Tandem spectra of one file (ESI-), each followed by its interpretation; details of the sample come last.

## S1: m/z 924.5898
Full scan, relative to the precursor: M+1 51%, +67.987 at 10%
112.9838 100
The ion is C48H88NNaO12P-. Another ion of the same compound would help confirm this. (p = 0.98). Elutes at 10.7 min. Energy setting: 25.
Annotated peaks: 112.9838 C2H2NaO4-

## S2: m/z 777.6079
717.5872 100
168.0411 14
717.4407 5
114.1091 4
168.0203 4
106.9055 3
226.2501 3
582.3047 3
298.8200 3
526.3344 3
SM 36:0;O2, C41H85N2O6P, [M+HCOO]-; sphingomyelin by its class-specific fragments. Only the total of carbons and double bonds is known. Elutes at 10.6 min. Energy setting: 25.
Annotated peaks: 168.0411 C4H11NO4P-; 717.5872 C40H82N2O6P-

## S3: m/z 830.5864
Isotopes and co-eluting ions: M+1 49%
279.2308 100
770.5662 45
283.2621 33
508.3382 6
PC 18:0_18:2, C44H84NO8P, [M+HCOO]-; phosphatidylcholine by its class-specific fragments. Elutes at 10.5 min. Energy setting: 25.
Annotated peaks: 279.2308 C18H31O2-; 283.2621 C18H35O2-; 508.3382 C25H51NO7P-; 770.5662 C43H81NO8P-

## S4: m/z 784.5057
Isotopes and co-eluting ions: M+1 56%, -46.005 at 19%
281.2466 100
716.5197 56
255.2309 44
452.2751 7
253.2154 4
The ion is C40H76NNaO10P-. Likely class: Glycerophospholipids. Another ion of the same compound would help confirm this. (p = 0.95). Elutes at 10.5 min. Energy setting: 25.
Annotated peaks: 253.2154 C16H29O2-; 255.2309 C16H31O2-; 281.2466 C18H33O2-; 452.2751 C21H43NO7P-; 716.5197 C39H75NO8P-

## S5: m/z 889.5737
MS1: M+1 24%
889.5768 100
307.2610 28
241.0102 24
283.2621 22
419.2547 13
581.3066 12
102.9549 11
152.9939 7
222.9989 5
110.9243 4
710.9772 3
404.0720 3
phosphatidylinositol; PI 18:0_20:2; C47H87O13P; [M-H]-. Double-bond positions are not determined. Elutes at 10.5 min. Energy setting: 25.
Annotated peaks: 152.9939 C3H6O5P-; 222.9989 C6H8O7P-; 241.0102 C6H10O8P-; 283.2621 C18H35O2-; 307.2610 C20H35O2-; 581.3066 C27H50O11P-; 889.5768 precursor

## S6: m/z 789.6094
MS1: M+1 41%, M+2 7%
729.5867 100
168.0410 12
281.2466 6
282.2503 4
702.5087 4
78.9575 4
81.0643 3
SM 37:1;O2, C42H85N2O6P, [M+HCOO]-; sphingomyelin by its class-specific fragments. Elutes at 10.7 min. Energy setting: 25.
Annotated peaks: 168.0410 C4H11NO4P-; 281.2466 C18H33O2-; 729.5867 C41H82N2O6P-

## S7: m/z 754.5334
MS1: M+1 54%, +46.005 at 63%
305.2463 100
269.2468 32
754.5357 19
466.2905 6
Likely formula C42H78NO8P ([M-H]-, ion C42H77NO8P-). Likely class: Glycerophospholipids. (p = 0.99). Elutes at 10.5 min. Energy setting: 25.
Annotated peaks: 269.2468 C17H33O2-; 305.2463 C20H33O2-; 466.2905 C22H45NO7P-; 754.5357 precursor

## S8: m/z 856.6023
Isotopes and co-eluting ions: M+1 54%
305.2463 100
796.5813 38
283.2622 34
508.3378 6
PC 18:0_20:3, C46H86NO8P, [M+HCOO]-; phosphatidylcholine by its class-specific fragments. Chain lengths come from the fragments; sn-positions and double-bond positions are open. Elutes at 10.7 min. Energy setting: 25.
Annotated peaks: 283.2622 C18H35O2-; 305.2463 C20H33O2-; 508.3378 C25H51NO7P-; 796.5813 C45H83NO8P-

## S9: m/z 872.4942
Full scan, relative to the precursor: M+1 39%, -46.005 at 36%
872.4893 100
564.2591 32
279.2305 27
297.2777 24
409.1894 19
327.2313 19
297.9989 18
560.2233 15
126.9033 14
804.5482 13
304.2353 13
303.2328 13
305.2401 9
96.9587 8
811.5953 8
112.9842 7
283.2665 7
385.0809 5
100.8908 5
No confident match or formula. Elutes at 10.8 min. Energy setting: 25.

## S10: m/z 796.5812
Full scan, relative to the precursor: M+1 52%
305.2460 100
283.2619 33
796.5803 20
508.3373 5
Likely formula C45H84NO8P ([M-H]-, ion C45H83NO8P-). Likely class: Glycerophospholipids. (p = 1.00). Elutes at 10.7 min. Energy setting: 25.
Annotated peaks: 283.2619 C18H35O2-; 305.2460 C20H33O2-; 508.3373 C25H51NO7P-; 796.5803 precursor
Ranked candidates for C45H84NO8P [M-H]-: CCCCCCCCC=CCC=CCC=CCCCC(=O)OC(COC(=O)CCCCCCCCCCCCCCCCC)COP(=O)(O)OCCN(C)C, p=0.22; CCCCCCCCC=CCC=CCC=CCCCC(=O)OCC(COP(=O)(O)OCCN(C)C)OC(=O)CCCCCCCCCCCCCCCCC, p=0.06; not listed, p=0.72

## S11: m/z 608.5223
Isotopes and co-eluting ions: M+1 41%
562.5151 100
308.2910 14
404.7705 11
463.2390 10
The ion is C37H70NO5-. (p = 0.97). Elutes at 10.5 min. Energy setting: 25.
Annotated peaks: 562.5151 C36H68NO3-

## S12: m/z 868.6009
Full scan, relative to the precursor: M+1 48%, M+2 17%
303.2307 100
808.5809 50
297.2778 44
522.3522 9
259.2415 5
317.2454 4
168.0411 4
phosphatidylcholine; PC 19:0_20:4; C47H86NO8P; [M+HCOO]-. Elutes at 10.8 min. Energy setting: 25.
Annotated peaks: 259.2415 C19H31-; 297.2778 C19H37O2-; 303.2307 C20H31O2-; 522.3522 C26H53NO7P-; 808.5809 C46H83NO8P-

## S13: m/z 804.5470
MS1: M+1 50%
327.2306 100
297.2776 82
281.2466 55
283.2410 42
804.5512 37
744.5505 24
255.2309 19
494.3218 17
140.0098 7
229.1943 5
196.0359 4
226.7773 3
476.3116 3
Head-group and chain ions give phosphatidylethanolamine: PE 19:0_22:6, C46H80NO8P, [M-H]-. Double-bond positions are not determined. Elutes at 10.8 min. Energy setting: 25.
Annotated peaks: 140.0098 C2H7NO4P-; 196.0359 C5H11NO5P-; 229.1943 C17H25-; 255.2309 C16H31O2-; 281.2466 C18H33O2-; 283.2410 C21H31-; 297.2776 C19H37O2-; 327.2306 C22H31O2-; 494.3218 C24H49NO7P-; 804.5512 precursor

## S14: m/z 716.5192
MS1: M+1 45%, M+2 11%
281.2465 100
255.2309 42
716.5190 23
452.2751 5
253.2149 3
Lipid: PE 16:0_18:1 (C39H76NO8P, [M-H]-). Double-bond positions are not determined. Elutes at 10.5 min. Energy setting: 25.
Annotated peaks: 255.2309 C16H31O2-; 281.2465 C18H33O2-; 452.2751 C21H43NO7P-; 716.5190 precursor

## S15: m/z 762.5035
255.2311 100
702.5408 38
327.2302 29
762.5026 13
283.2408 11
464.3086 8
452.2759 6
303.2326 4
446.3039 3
[M-H]- of PE 38:6, C43H74NO8P. (p = 0.95). Elutes at 10.7 min. Energy setting: 25.
Annotated peaks: 255.2311 C16H31O2-; 283.2408 C21H31-; 327.2302 C22H31O2-; 762.5026 precursor

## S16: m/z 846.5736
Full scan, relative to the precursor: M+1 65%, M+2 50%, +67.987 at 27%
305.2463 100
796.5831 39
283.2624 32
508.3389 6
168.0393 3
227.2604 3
Unknown. Elutes at 10.7 min. Energy setting: 25.

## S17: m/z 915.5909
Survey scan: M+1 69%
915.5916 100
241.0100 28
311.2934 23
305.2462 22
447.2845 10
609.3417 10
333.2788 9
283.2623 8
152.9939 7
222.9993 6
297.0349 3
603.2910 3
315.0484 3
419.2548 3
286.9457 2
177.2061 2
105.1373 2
Lipid: PI 40:3 (C49H89O13P, [M-H]-). Sum composition; the individual chains are not resolved. Elutes at 10.6 min. Energy setting: 25.
Annotated peaks: 152.9939 C3H6O5P-; 222.9993 C6H8O7P-; 241.0100 C6H10O8P-; 283.2623 C18H35O2-; 297.0349 C9H14O9P-; 305.2462 C20H33O2-; 311.2934 C20H39O2-; 315.0484 C16H11O7-; 447.2845 C23H44O6P-; 603.2910 C29H48O11P-; 915.5916 precursor

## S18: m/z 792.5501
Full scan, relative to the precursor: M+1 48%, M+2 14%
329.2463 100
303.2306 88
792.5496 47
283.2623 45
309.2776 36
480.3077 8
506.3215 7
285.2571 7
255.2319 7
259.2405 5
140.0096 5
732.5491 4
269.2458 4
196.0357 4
PE 40:5, C45H80NO8P, [M-H]-; phosphatidylethanolamine by its class-specific fragments. Sum composition; the individual chains are not resolved. Elutes at 10.6 min. Energy setting: 25.
Annotated peaks: 255.2319 C16H31O2-; 259.2405 C19H31-; 283.2623 C18H35O2-; 285.2571 C21H33-; 303.2306 C20H31O2-; 309.2776 C20H37O2-; 329.2463 C22H33O2-; 506.3215 C25H49NO7P-; 792.5496 precursor

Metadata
MS platform: Thermo Q Exactive Plus Orbitrap
Run type: pooled QC
Method: negative mode, reversed phase C18
Sample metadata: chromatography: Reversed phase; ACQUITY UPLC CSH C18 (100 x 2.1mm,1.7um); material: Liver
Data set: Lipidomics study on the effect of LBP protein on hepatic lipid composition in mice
